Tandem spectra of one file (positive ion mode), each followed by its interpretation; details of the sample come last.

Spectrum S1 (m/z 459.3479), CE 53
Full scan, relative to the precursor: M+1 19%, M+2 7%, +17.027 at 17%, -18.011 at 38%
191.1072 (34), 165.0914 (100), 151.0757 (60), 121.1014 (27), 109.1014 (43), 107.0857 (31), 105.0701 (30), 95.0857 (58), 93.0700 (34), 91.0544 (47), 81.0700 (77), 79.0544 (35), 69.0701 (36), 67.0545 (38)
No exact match. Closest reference: Ergosterol peroxide, CC(C)C(C)C=CC(C)C1CCC2C1(C)CCC1C23C=CC2(CC(O)CCC12C)OO3 ([M+H]+ 429.3363), shifted by +30.0106 (+CH2O). Ion C29H47O4+, neutral C29H46O4. The link is tentative. Retention 3.2 min.
Fragment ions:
  m/z 67.0545 C5H7+
  m/z 69.0701 C5H9+
  m/z 79.0544 C6H7+
  m/z 81.0700 C6H9+
  m/z 93.0700 C7H9+
  m/z 95.0857 C7H11+
  m/z 105.0701 C8H9+
  m/z 107.0857 C8H11+
  m/z 109.1014 C8H13+
  m/z 121.1014 C9H13+
  m/z 151.0757 C9H11O2+
  m/z 165.0914 C10H13O2+
  m/z 191.1072 C12H15O2+

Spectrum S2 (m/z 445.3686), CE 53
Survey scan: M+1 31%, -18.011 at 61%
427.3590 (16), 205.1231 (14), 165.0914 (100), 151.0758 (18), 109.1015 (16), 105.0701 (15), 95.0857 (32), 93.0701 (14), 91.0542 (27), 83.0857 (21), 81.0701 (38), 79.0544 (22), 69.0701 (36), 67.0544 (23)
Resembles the [M+H]+ spectrum of Cholestan-3-One (CC(C)CCCC(C)C1CCC2C3CCC4CC(=O)CCC4(C)C3CCC12C, m/z 387.3621); the precursor differs by +C2H2O2. That gives C29H48O3 ([M+H]+). Treat the relationship as a lead only. Retention 3.1 min.
Fragment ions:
  m/z 67.0544 C5H7+
  m/z 69.0701 C5H9+
  m/z 79.0544 C6H7+
  m/z 81.0701 C6H9+
  m/z 83.0857 C6H11+
  m/z 91.0542 C7H7+
  m/z 93.0701 C7H9+
  m/z 95.0857 C7H11+
  m/z 105.0701 C8H9+
  m/z 109.1015 C8H13+
  m/z 151.0758 C9H11O2+
  m/z 165.0914 C10H13O2+
  m/z 205.1231 C13H17O2+

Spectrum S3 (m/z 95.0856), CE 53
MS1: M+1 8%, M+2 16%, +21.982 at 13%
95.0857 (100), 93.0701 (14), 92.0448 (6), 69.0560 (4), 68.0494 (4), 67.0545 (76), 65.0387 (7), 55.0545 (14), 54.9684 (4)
Ion formula C7H11+; adduct and structure open. Retention 3.3 min.
Fragment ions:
  m/z 55.0545 C4H7+
  m/z 65.0387 C5H5+
  m/z 67.0545 C5H7+
  m/z 95.0857 C7H11+ precursor

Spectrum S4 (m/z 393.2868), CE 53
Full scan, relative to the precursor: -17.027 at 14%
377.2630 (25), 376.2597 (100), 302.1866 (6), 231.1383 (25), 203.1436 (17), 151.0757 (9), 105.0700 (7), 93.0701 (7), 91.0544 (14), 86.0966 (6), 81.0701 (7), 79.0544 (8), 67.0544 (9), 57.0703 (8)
Best ion formula, uncertain: C21H37N4O3+. Retention 3.4 min.
Fragment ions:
  m/z 57.0703 C4H9+
  m/z 67.0544 C5H7+
  m/z 79.0544 C6H7+
  m/z 81.0701 C6H9+
  m/z 86.0966 C5H12N+
  m/z 91.0544 C7H7+
  m/z 93.0701 C7H9+
  m/z 105.0700 C8H9+
  m/z 151.0757 C9H11O2+
  m/z 203.1436 C14H19O+
  m/z 231.1383 C15H19O2+
  m/z 376.2597 C21H34N3O3+

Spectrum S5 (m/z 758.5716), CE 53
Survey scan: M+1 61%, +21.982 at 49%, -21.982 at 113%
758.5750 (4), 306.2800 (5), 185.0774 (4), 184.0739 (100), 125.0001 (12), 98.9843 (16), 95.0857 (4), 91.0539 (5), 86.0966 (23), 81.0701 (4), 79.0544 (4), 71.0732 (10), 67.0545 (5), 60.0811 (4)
phosphatidylcholine; PC 34:2; C42H80NO8P; [M+H]+. Retention 3.3 min.
Fragment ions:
  m/z 60.0811 C3H10N+
  m/z 67.0545 C5H7+
  m/z 79.0544 C6H7+
  m/z 81.0701 C6H9+
  m/z 86.0966 C5H12N+
  m/z 91.0539 C7H7+
  m/z 98.9843 H4O4P+
  m/z 125.0001 C2H6O4P+
  m/z 184.0739 C5H15NO4P+
  m/z 306.2800 C20H36NO+
  m/z 758.5750 C42H81NO8P+ precursor

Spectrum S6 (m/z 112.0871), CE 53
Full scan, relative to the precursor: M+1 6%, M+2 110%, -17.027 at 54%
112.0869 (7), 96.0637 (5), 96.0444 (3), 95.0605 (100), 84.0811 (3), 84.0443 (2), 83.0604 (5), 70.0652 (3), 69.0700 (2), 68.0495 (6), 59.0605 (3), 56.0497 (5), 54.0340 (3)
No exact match. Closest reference: 1-Methylhistamine, Cn1cnc(CCN)c1 ([M+H]+ 126.1026), shifted by -14.0157 (-CH2). Likely C5H9N3, observed as [M+H]+. The scaffold is a hypothesis. Retention 1.8 min.
Fragment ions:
  m/z 54.0340 C3H4N+
  m/z 56.0497 C3H6N+
  m/z 68.0495 C4H6N+
  m/z 83.0604 C4H7N2+
  m/z 95.0605 C5H7N2+
  m/z 112.0869 C5H10N3+ precursor

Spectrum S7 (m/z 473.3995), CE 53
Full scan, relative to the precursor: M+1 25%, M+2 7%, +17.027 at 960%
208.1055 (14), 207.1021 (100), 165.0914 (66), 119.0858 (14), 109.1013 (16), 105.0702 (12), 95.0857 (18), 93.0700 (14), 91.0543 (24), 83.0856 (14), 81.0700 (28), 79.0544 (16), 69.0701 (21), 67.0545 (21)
C31H52O3, [M+H]+: alpha-TOCHOPHERYL ACETATE or an isomer (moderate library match). CC(=O)Oc1c(C)c(C)c2c(c1C)CCC(C)(CCCC(C)CCCC(C)CCCC(C)C)O2 The spectrum does not place double bonds or branches. Retention 3.2 min.
Fragment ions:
  m/z 69.0701 C5H9+
  m/z 81.0700 C6H9+
  m/z 83.0856 C6H11+
  m/z 95.0857 C7H11+
  m/z 119.0858 C9H11+
  m/z 165.0914 C10H13O2+
  m/z 207.1021 C12H15O3+

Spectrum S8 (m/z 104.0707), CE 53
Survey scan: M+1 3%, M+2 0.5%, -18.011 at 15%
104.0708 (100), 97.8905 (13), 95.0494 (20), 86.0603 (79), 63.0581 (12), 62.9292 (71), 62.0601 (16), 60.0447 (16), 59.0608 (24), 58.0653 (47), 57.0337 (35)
Likely formula C4H9NO2 ([M+H]+, ion C4H10NO2+). Retention 1.2 min.
Fragment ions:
  m/z 57.0337 C3H5O+
  m/z 58.0653 C3H8N+
  m/z 60.0447 C2H6NO+
  m/z 62.0601 C2H8NO+
  m/z 86.0603 C4H8NO+
  m/z 104.0708 C4H10NO2+ precursor

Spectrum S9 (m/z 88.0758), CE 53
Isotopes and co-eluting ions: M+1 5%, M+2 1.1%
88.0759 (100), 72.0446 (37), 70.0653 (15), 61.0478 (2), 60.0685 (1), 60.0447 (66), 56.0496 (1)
Likely formula C4H9NO ([M+H]+, ion C4H10NO+). Retention 1.5 min.
Fragment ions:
  m/z 60.0447 C2H6NO+
  m/z 70.0653 C4H8N+
  m/z 72.0446 C3H6NO+
  m/z 88.0759 C4H10NO+ precursor
Candidates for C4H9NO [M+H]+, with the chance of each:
  0.26 N-ethylacetamide, CCNC(C)=O
  0.08 Butyramide, CCCC(N)=O
  0.66 something else

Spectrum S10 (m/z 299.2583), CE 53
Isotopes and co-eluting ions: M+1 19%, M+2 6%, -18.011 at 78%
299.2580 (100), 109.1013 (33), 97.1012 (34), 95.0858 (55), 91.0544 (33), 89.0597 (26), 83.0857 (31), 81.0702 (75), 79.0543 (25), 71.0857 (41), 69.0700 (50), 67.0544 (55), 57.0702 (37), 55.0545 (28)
Ion formula C18H35O3+; adduct and structure open. Retention 3.1 min.
Fragment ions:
  m/z 55.0545 C4H7+
  m/z 57.0702 C4H9+
  m/z 67.0544 C5H7+
  m/z 69.0700 C5H9+
  m/z 71.0857 C5H11+
  m/z 79.0543 C6H7+
  m/z 81.0702 C6H9+
  m/z 83.0857 C6H11+
  m/z 91.0544 C7H7+
  m/z 95.0858 C7H11+
  m/z 97.1012 C7H13+
  m/z 109.1013 C8H13+
  m/z 299.2580 C18H35O3+ precursor

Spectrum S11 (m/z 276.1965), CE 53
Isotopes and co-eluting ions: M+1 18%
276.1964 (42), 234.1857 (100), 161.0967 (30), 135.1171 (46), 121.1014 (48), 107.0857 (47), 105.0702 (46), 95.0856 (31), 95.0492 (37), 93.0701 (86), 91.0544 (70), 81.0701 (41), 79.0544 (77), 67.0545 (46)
Ion formula C17H26NO2+; adduct and structure open. Retention 3.1 min.
Fragment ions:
  m/z 67.0545 C5H7+
  m/z 79.0544 C6H7+
  m/z 81.0701 C6H9+
  m/z 91.0544 C7H7+
  m/z 93.0701 C7H9+
  m/z 95.0492 C6H7O+
  m/z 95.0856 C7H11+
  m/z 105.0702 C8H9+
  m/z 107.0857 C8H11+
  m/z 121.1014 C9H13+
  m/z 135.1171 C10H15+
  m/z 161.0967 C11H13O+
  m/z 234.1857 C15H24NO+
  m/z 276.1964 C17H26NO2+ precursor

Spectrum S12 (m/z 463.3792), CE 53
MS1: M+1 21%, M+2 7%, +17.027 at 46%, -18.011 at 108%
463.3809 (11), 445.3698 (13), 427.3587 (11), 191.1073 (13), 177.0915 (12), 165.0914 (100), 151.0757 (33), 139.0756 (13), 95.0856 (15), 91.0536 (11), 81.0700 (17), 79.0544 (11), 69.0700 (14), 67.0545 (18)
Likely formula C29H50O4 ([M+H]+, ion C29H51O4+). Class: Prenol lipids. Retention 3.1 min.
Fragment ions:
  m/z 67.0545 C5H7+
  m/z 69.0700 C5H9+
  m/z 79.0544 C6H7+
  m/z 81.0700 C6H9+
  m/z 91.0536 C7H7+
  m/z 95.0856 C7H11+
  m/z 139.0756 C8H11O2+
  m/z 151.0757 C9H11O2+
  m/z 165.0914 C10H13O2+
  m/z 177.0915 C11H13O2+
  m/z 191.1073 C12H15O2+
  m/z 427.3587 C29H47O2+
  m/z 445.3698 C29H49O3+
  m/z 463.3809 C29H51O4+ precursor
Candidates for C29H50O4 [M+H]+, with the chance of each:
  0.18 Cc1c(C)c2c(c(C)c1O)CCC(C)(CCCC(C)CCCC(C)(O)CCCC(C)(C)O)O2
  0.05 Cc1c(C)c2c(c(C)c1O)CCC(C)(CCCC(C)CC(O)CC(C)CCCC(C)(C)O)O2
  0.05 CC1=C(C)C(=O)C(CCC(C)(O)CCCC(C)CCCC(C)CCCC(C)CO)=C(C)C1=O
  0.72 something else

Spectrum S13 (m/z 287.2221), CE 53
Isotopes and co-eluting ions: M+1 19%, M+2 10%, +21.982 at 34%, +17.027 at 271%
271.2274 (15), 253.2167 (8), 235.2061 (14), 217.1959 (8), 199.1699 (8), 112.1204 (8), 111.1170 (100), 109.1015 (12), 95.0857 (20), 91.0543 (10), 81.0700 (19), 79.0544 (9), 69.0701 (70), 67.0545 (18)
Likely formula C16H30O4 ([M+H]+, ion C16H31O4+). Retention 3.4 min.
Fragment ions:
  m/z 67.0545 C5H7+
  m/z 69.0701 C5H9+
  m/z 79.0544 C6H7+
  m/z 81.0700 C6H9+
  m/z 91.0543 C7H7+
  m/z 95.0857 C7H11+
  m/z 109.1015 C8H13+
  m/z 111.1170 C8H15+
  m/z 199.1699 C12H23O2+
Candidates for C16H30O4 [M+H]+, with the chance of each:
  0.46 2,2,4-Trimethyl-1,3-pentadienol diisobutyrate, CC(C)C(=O)OCC(C)(C)C(OC(=O)C(C)C)C(C)C
  0.08 (3-butanoyloxy-2,2,4-trimethylpentyl) butanoate, CCCC(=O)OCC(C)(C)C(OC(=O)CCC)C(C)C
  0.04 2,4,4-trimethylpentane-1,3-diyl bis(2-methylpropanoate), CC(C)C(=O)OCC(C)C(OC(=O)C(C)C)C(C)(C)C
  0.42 something else

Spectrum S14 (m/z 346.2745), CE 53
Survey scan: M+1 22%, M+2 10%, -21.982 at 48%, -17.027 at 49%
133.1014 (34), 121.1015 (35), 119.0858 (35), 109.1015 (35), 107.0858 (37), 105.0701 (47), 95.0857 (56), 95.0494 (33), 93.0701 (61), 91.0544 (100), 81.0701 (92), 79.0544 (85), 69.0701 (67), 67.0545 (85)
Ion formula C22H36NO2+; adduct and structure open. Retention 3.3 min.
Fragment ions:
  m/z 67.0545 C5H7+
  m/z 69.0701 C5H9+
  m/z 79.0544 C6H7+
  m/z 81.0701 C6H9+
  m/z 91.0544 C7H7+
  m/z 93.0701 C7H9+
  m/z 95.0494 C6H7O+
  m/z 95.0857 C7H11+
  m/z 105.0701 C8H9+
  m/z 107.0858 C8H11+
  m/z 109.1015 C8H13+
  m/z 119.0858 C9H11+
  m/z 121.1015 C9H13+
  m/z 133.1014 C10H13+

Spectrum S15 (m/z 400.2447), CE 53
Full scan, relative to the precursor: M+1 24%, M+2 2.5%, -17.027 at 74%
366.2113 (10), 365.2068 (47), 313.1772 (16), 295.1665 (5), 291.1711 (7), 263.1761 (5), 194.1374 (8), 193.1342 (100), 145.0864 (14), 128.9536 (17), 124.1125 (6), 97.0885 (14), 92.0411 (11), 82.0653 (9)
Likely formula C19H30N2O6 ([M+NH4]+, ion C19H34N3O6+). Retention 1.9 min.
Fragment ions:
  m/z 82.0653 C5H8N+
  m/z 124.1125 C8H14N+
  m/z 145.0864 C7H13O3+
  m/z 193.1342 C11H17N2O+
  m/z 263.1761 C15H23N2O2+
  m/z 291.1711 C16H23N2O3+
  m/z 295.1665 C15H23N2O4+
  m/z 313.1772 C15H25N2O5+
  m/z 365.2068 C19H29N2O5+

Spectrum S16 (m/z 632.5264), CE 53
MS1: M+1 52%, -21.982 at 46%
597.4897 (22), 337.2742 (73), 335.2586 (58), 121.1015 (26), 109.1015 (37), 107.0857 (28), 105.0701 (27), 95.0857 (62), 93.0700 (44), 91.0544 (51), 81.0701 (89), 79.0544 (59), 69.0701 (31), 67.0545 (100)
Fragments are those of a diacylglycerol. Mass fits DG 18:2_18:3, C39H66O5, as [M+NH4]+. Retention 3.2 min.
Fragment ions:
  m/z 67.0545 C5H7+
  m/z 69.0701 C5H9+
  m/z 79.0544 C6H7+
  m/z 81.0701 C6H9+
  m/z 91.0544 C7H7+
  m/z 93.0700 C7H9+
  m/z 95.0857 C7H11+
  m/z 105.0701 C8H9+
  m/z 107.0857 C8H11+
  m/z 109.1015 C8H13+
  m/z 121.1015 C9H13+
  m/z 335.2586 C21H35O3+
  m/z 337.2742 C21H37O3+
  m/z 597.4897 C39H65O4+

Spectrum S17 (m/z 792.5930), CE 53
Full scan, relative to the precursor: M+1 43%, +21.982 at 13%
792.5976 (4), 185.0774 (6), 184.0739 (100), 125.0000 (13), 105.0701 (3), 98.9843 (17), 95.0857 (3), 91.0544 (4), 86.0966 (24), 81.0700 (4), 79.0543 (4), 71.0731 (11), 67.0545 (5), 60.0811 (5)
Lipid: PC O-38:6 (C46H82NO7P, [M+H]+). Sum composition; the individual chains are not resolved. Retention 3.3 min.
Fragment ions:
  m/z 60.0811 C3H10N+
  m/z 67.0545 C5H7+
  m/z 86.0966 C5H12N+
  m/z 91.0544 C7H7+
  m/z 98.9843 H4O4P+
  m/z 125.0000 C2H6O4P+
  m/z 184.0739 C5H15NO4P+
  m/z 792.5976 C46H83NO7P+ precursor

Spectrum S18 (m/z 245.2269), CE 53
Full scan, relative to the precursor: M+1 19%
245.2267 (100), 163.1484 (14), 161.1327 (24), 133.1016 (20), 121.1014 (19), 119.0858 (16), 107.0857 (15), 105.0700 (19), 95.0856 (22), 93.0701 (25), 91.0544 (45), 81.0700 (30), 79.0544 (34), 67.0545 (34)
Ion formula C18H29+; adduct and structure open. Retention 3.4 min.
Fragment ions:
  m/z 67.0545 C5H7+
  m/z 79.0544 C6H7+
  m/z 81.0700 C6H9+
  m/z 91.0544 C7H7+
  m/z 93.0701 C7H9+
  m/z 95.0856 C7H11+
  m/z 105.0700 C8H9+
  m/z 107.0857 C8H11+
  m/z 119.0858 C9H11+
  m/z 121.1014 C9H13+
  m/z 133.1016 C10H13+
  m/z 161.1327 C12H17+
  m/z 163.1484 C12H19+
  m/z 245.2267 C18H29+ precursor

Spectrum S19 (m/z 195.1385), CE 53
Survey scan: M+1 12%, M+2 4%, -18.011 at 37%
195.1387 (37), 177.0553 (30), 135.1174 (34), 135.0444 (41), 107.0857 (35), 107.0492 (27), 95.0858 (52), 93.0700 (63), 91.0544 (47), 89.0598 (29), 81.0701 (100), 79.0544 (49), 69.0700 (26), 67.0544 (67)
Ion formula C12H19O2+; adduct and structure open. Retention 3.3 min.
Fragment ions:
  m/z 67.0544 C5H7+
  m/z 69.0700 C5H9+
  m/z 79.0544 C6H7+
  m/z 81.0701 C6H9+
  m/z 91.0544 C7H7+
  m/z 93.0700 C7H9+
  m/z 95.0858 C7H11+
  m/z 107.0492 C7H7O+
  m/z 107.0857 C8H11+
  m/z 135.1174 C10H15+
  m/z 195.1387 C12H19O2+ precursor

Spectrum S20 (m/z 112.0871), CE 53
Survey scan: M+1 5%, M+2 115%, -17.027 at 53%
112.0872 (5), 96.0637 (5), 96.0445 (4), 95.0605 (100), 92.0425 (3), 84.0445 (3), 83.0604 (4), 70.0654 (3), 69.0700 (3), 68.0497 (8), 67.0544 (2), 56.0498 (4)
Histamine, NCCc1c[nH]cn1 or a close isomer (C5H9N3, [M+H]+). Class: Organonitrogen compounds. Retention 1.4 min.
Fragment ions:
  m/z 68.0497 C4H6N+
  m/z 83.0604 C4H7N2+
  m/z 95.0605 C5H7N2+
  m/z 112.0872 C5H10N3+ precursor
Candidates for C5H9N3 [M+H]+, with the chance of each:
  0.47 Histamine, NCCc1c[nH]cn1
  0.53 something else

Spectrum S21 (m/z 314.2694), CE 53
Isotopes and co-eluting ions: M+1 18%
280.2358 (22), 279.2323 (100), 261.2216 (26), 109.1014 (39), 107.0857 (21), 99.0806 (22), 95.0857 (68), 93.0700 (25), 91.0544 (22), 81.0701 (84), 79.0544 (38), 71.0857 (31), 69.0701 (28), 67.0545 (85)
Likely formula C18H32O3 ([M+NH4]+, ion C18H36NO3+). Retention 3.4 min.
Fragment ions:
  m/z 67.0545 C5H7+
  m/z 69.0701 C5H9+
  m/z 71.0857 C5H11+
  m/z 79.0544 C6H7+
  m/z 81.0701 C6H9+
  m/z 91.0544 C7H7+
  m/z 93.0700 C7H9+
  m/z 95.0857 C7H11+
  m/z 99.0806 C6H11O+
  m/z 107.0857 C8H11+
  m/z 109.1014 C8H13+
  m/z 261.2216 C18H29O+
  m/z 279.2323 C18H31O2+

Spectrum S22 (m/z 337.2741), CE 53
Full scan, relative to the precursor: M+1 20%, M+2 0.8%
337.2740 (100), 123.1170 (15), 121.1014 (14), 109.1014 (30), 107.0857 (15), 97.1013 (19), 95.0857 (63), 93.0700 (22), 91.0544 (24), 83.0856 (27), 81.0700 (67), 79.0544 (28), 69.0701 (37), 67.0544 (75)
Ion formula C21H37O3+; adduct and structure open. Retention 3.4 min.
Fragment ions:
  m/z 67.0544 C5H7+
  m/z 69.0701 C5H9+
  m/z 79.0544 C6H7+
  m/z 81.0700 C6H9+
  m/z 83.0856 C6H11+
  m/z 91.0544 C7H7+
  m/z 93.0700 C7H9+
  m/z 95.0857 C7H11+
  m/z 97.1013 C7H13+
  m/z 107.0857 C8H11+
  m/z 109.1014 C8H13+
  m/z 121.1014 C9H13+
  m/z 123.1170 C9H15+
  m/z 337.2740 C21H37O3+ precursor

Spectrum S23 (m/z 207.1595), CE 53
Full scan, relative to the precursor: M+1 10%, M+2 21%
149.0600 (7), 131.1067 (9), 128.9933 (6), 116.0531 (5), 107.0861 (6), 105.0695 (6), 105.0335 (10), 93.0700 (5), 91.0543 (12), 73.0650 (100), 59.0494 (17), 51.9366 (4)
Likely formula C10H22O4 ([M+H]+, ion C10H23O4+). Retention 3.0 min.
Fragment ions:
  m/z 59.0494 C3H7O+
  m/z 73.0650 C4H9O+
  m/z 91.0543 C7H7+
  m/z 93.0700 C7H9+
  m/z 105.0695 C8H9+
  m/z 107.0861 C8H11+
  m/z 131.1067 C7H15O2+
Candidates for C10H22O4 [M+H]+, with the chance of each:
  0.25 COCC(C)OCC(C)OCC(C)O
  0.04 2-[2-(2-methoxypropoxy)propoxy]propan-1-ol, COC(C)COC(C)COC(C)CO
  0.71 something else

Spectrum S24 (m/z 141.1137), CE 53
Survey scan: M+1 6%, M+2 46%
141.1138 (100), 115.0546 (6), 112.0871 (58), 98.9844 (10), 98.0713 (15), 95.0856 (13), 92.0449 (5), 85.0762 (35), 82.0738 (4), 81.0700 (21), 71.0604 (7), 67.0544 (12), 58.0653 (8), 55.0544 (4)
Likely formula C6H12N4 ([M+H]+, ion C6H13N4+). Retention 3.5 min.
Fragment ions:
  m/z 55.0544 C4H7+
  m/z 58.0653 C3H8N+
  m/z 71.0604 C3H7N2+
  m/z 85.0762 C4H9N2+
  m/z 98.0713 C4H8N3+
  m/z 112.0871 C5H10N3+
  m/z 141.1138 C6H13N4+ precursor
Candidates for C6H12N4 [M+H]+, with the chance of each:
  0.30 Methenamine, C1N2CN3CN1CN(C2)C3
  0.15 1,3,5,7-tetrazatricyclo[5.1.1.13,5]decane, C1N2CN1CN1CN(C1)C2
  0.05 1,3,6,8-tetrazatricyclo[4.3.1.03,8]decane, C1CN2CN3CN1CN2C3
  0.50 something else

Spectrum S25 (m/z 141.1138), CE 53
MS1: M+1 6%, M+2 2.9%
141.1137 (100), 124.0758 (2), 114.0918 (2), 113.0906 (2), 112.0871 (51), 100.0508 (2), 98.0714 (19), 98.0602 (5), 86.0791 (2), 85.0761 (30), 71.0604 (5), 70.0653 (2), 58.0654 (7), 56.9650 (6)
Tentative: Methenamine (C6H12N4, [M+H]+), C1N2CN3CN1CN(C2)C3, or a close isomer. Retention 1.3 min.
Fragment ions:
  m/z 58.0654 C3H8N+
  m/z 71.0604 C3H7N2+
  m/z 85.0761 C4H9N2+
  m/z 98.0714 C4H8N3+
  m/z 112.0871 C5H10N3+
  m/z 141.1137 C6H13N4+ precursor

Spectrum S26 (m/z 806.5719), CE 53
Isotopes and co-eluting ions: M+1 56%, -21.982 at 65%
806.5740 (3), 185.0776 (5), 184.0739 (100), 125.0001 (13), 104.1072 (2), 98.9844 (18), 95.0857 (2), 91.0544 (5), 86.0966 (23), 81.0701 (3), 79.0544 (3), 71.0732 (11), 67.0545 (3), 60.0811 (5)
phosphatidylcholine; PC 38:6; C46H80NO8P; [M+H]+. Only the total of carbons and double bonds is known. Retention 3.2 min.
Fragment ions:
  m/z 60.0811 C3H10N+
  m/z 86.0966 C5H12N+
  m/z 91.0544 C7H7+
  m/z 98.9844 H4O4P+
  m/z 125.0001 C2H6O4P+
  m/z 184.0739 C5H15NO4P+
  m/z 806.5740 C46H81NO8P+ precursor

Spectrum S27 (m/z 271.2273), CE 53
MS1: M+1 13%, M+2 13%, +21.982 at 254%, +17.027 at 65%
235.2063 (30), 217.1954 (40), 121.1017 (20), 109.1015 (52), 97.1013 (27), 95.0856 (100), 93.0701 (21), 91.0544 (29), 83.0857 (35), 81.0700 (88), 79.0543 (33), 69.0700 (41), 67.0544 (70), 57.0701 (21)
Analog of FA 18:2;O; mass difference -26.0157, -C2H2. Formula C16H30O3, [M+H]+. Most simply C2H2 fewer, position undetermined. The scaffold is a hypothesis. Retention 3.4 min.
Fragment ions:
  m/z 57.0701 C4H9+
  m/z 67.0544 C5H7+
  m/z 69.0700 C5H9+
  m/z 79.0543 C6H7+
  m/z 81.0700 C6H9+
  m/z 83.0857 C6H11+
  m/z 91.0544 C7H7+
  m/z 93.0701 C7H9+
  m/z 95.0856 C7H11+
  m/z 97.1013 C7H13+
  m/z 109.1015 C8H13+
  m/z 121.1017 C9H13+
  m/z 217.1954 C16H25+
  m/z 235.2063 C16H27O+

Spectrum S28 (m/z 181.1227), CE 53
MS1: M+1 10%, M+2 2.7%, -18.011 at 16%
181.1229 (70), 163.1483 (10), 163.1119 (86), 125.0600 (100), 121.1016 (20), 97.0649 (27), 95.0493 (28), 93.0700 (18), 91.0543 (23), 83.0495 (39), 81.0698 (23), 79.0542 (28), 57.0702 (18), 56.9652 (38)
Ion formula C11H17O2+; adduct and structure open. Retention 3.2 min.
Fragment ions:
  m/z 57.0702 C4H9+
  m/z 79.0542 C6H7+
  m/z 81.0698 C6H9+
  m/z 83.0495 C5H7O+
  m/z 91.0543 C7H7+
  m/z 93.0700 C7H9+
  m/z 95.0493 C6H7O+
  m/z 97.0649 C6H9O+
  m/z 121.1016 C9H13+
  m/z 125.0600 C7H9O2+
  m/z 163.1119 C11H15O+
  m/z 181.1229 C11H17O2+ precursor

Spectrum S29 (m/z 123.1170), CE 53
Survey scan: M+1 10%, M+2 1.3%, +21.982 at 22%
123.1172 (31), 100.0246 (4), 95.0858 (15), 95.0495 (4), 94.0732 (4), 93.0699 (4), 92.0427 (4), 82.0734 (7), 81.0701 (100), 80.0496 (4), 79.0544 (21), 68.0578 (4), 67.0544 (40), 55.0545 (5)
Ion formula C9H15+; adduct and structure open. Possibly formed in the source. Retention 3.5 min.
Fragment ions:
  m/z 55.0545 C4H7+
  m/z 67.0544 C5H7+
  m/z 79.0544 C6H7+
  m/z 81.0701 C6H9+
  m/z 95.0858 C7H11+
  m/z 123.1172 C9H15+ precursor

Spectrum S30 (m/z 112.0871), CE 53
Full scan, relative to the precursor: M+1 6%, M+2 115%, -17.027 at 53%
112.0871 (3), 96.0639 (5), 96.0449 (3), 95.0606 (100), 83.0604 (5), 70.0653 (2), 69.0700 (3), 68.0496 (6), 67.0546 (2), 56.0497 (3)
Histamine, NCCc1c[nH]cn1 or a close isomer (C5H9N3, [M+H]+). Class: Organonitrogen compounds. Retention 2.1 min.
Fragment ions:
  m/z 68.0496 C4H6N+
  m/z 83.0604 C4H7N2+
  m/z 95.0606 C5H7N2+
  m/z 112.0871 C5H10N3+ precursor
Candidates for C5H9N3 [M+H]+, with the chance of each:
  0.48 Histamine, NCCc1c[nH]cn1
  0.52 something else

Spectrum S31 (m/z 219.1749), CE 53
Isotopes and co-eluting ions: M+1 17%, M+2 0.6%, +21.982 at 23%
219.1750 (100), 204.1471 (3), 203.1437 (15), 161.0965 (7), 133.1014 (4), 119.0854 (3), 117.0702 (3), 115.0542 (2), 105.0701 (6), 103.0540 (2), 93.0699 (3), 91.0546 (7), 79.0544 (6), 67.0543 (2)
Ion formula C15H23O+; adduct and structure open. Retention 3.1 min.
Fragment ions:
  m/z 67.0543 C5H7+
  m/z 79.0544 C6H7+
  m/z 91.0546 C7H7+
  m/z 93.0699 C7H9+
  m/z 103.0540 C8H7+
  m/z 105.0701 C8H9+
  m/z 115.0542 C9H7+
  m/z 117.0702 C9H9+
  m/z 119.0854 C9H11+
  m/z 133.1014 C10H13+
  m/z 161.0965 C11H13O+
  m/z 203.1437 C14H19O+
  m/z 219.1750 C15H23O+ precursor

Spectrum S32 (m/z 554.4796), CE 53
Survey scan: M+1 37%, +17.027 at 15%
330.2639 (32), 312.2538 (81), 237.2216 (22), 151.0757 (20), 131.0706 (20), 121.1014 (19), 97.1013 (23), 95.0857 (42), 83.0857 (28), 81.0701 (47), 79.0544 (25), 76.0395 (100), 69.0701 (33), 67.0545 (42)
Ion formula C33H64NO5+; adduct and structure open. Retention 3.0 min.
Fragment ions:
  m/z 67.0545 C5H7+
  m/z 69.0701 C5H9+
  m/z 76.0395 C2H6NO2+
  m/z 79.0544 C6H7+
  m/z 81.0701 C6H9+
  m/z 83.0857 C6H11+
  m/z 95.0857 C7H11+
  m/z 97.1013 C7H13+
  m/z 121.1014 C9H13+
  m/z 131.0706 C6H11O3+
  m/z 151.0757 C9H11O2+
  m/z 237.2216 C16H29O+
  m/z 312.2538 C18H34NO3+
  m/z 330.2639 C18H36NO4+

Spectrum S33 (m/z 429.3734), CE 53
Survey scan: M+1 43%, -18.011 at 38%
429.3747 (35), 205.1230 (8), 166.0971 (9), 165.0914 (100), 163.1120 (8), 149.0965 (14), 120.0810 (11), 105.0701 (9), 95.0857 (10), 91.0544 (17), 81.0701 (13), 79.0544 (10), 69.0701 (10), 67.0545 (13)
Formula only (level 4): C29H48O2, [M+H]+. Retention 3.4 min.
Fragment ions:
  m/z 67.0545 C5H7+
  m/z 69.0701 C5H9+
  m/z 79.0544 C6H7+
  m/z 81.0701 C6H9+
  m/z 91.0544 C7H7+
  m/z 95.0857 C7H11+
  m/z 105.0701 C8H9+
  m/z 149.0965 C10H13O+
  m/z 163.1120 C11H15O+
  m/z 165.0914 C10H13O2+
  m/z 205.1230 C13H17O2+
  m/z 429.3747 C29H49O2+ precursor

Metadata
Source given for the study: Mus musculus
Mass spectrometer: Thermo Q Exactive Orbitrap
Sample: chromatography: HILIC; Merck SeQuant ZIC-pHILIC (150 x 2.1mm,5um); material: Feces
Project: Human to mouse microbiota transfer model demonstrates disease-modifying effects of the short-chain fatty acid biotherapy modified microbiota
